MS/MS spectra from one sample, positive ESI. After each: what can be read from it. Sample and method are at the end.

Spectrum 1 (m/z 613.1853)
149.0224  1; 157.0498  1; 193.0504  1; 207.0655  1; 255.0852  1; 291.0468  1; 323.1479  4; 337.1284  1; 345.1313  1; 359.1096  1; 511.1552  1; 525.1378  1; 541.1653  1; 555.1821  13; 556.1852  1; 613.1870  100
C29H34NaO13+; most likely C29H34O13 as [M+Na]+. No structure assigned. (p = 0.97). Retention 14.6 min.
Annotated peaks: 149.0224: C8H5O3+; 157.0498: C7H9O4+; 255.0852: C12H15O6+; 291.0468: C12H12NaO7+; 323.1479: C17H23O6+; 345.1313: C19H21O6+; 359.1096: C17H20NaO7+; 511.1552: C25H28NaO10+; 525.1378: C27H25O11+; 541.1653: C26H30NaO11+; 613.1870: precursor

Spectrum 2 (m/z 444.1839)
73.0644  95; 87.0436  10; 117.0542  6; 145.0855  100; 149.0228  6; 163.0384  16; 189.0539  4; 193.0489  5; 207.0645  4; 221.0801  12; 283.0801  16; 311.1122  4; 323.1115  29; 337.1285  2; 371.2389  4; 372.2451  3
C20H30NO10+; most likely C20H26O10 as [M+NH4]+. No structure assigned. (p = 0.98). Retention 14.7 min.
Annotated peaks: 73.0644: C4H9O+; 87.0436: C4H7O2+; 117.0542: C5H9O3+; 145.0855: C7H13O3+; 149.0228: C8H5O3+; 163.0384: C9H7O3+; 193.0489: C10H9O4+; 221.0801: C12H13O4+; 283.0801: C13H15O7+; 311.1122: C15H19O7+; 323.1115: C16H19O7+

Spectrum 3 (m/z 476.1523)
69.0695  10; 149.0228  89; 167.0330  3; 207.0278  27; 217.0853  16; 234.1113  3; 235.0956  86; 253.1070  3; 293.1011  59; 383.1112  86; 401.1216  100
Ion formula probably C23H26NO10+. (p = 0.82). Retention 14.5 min.
Annotated peaks: 69.0695: C5H9+; 149.0228: C8H5O3+; 207.0278: C10H7O5+; 217.0853: C13H13O3+; 235.0956: C13H15O4+; 293.1011: C15H17O6+; 383.1112: C21H19O7+; 401.1216: C21H21O8+

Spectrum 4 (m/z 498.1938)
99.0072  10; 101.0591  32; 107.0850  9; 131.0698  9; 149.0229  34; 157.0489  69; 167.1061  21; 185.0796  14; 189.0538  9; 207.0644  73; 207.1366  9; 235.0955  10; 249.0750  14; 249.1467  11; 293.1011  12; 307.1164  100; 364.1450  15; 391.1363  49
C23H32NO11+; most likely C23H28O11 as [M+NH4]+. No structure assigned. (p = 0.90). Retention 14.3 min.
Annotated peaks: 99.0072: C4H3O3+; 101.0591: C5H9O2+; 107.0850: C8H11+; 131.0698: C6H11O3+; 149.0229: C8H5O3+; 157.0489: C7H9O4+; 167.1061: C10H15O2+; 185.0796: C9H13O4+; 189.0538: C11H9O3+; 207.0644: C11H11O4+; 207.1366: C13H19O2+; 235.0955: C13H15O4+; 249.0750: C13H13O5+; 249.1467: C15H21O3+; 293.1011: C15H17O6+; 307.1164: C16H19O6+; 391.1363: C20H23O8+

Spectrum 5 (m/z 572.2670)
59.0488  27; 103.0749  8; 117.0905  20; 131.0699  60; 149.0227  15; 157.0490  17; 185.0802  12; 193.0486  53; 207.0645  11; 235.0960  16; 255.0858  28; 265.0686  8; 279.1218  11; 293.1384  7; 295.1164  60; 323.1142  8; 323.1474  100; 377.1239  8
C27H42NO12+; most likely C27H38O12 as [M+NH4]+. No structure assigned. (p = 0.92). Retention 13.8 min.
Annotated peaks: 59.0488: C3H7O+; 103.0749: C5H11O2+; 117.0905: C6H13O2+; 131.0699: C6H11O3+; 149.0227: C8H5O3+; 157.0490: C7H9O4+; 185.0802: C9H13O4+; 193.0486: C10H9O4+; 207.0645: C11H11O4+; 235.0960: C13H15O4+; 255.0858: C12H15O6+; 265.0686: C13H13O6+; 279.1218: C15H19O5+; 293.1384: C16H21O5+; 295.1164: C15H19O6+; 323.1474: C17H23O6+

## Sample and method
Source given for the study: environmental samples
Acquired on: LTQ Orbitrap Elite
Run details: extract: solid phase extraction, PPL 200 mg; material: bulk seawater dissolved organic matter
Title: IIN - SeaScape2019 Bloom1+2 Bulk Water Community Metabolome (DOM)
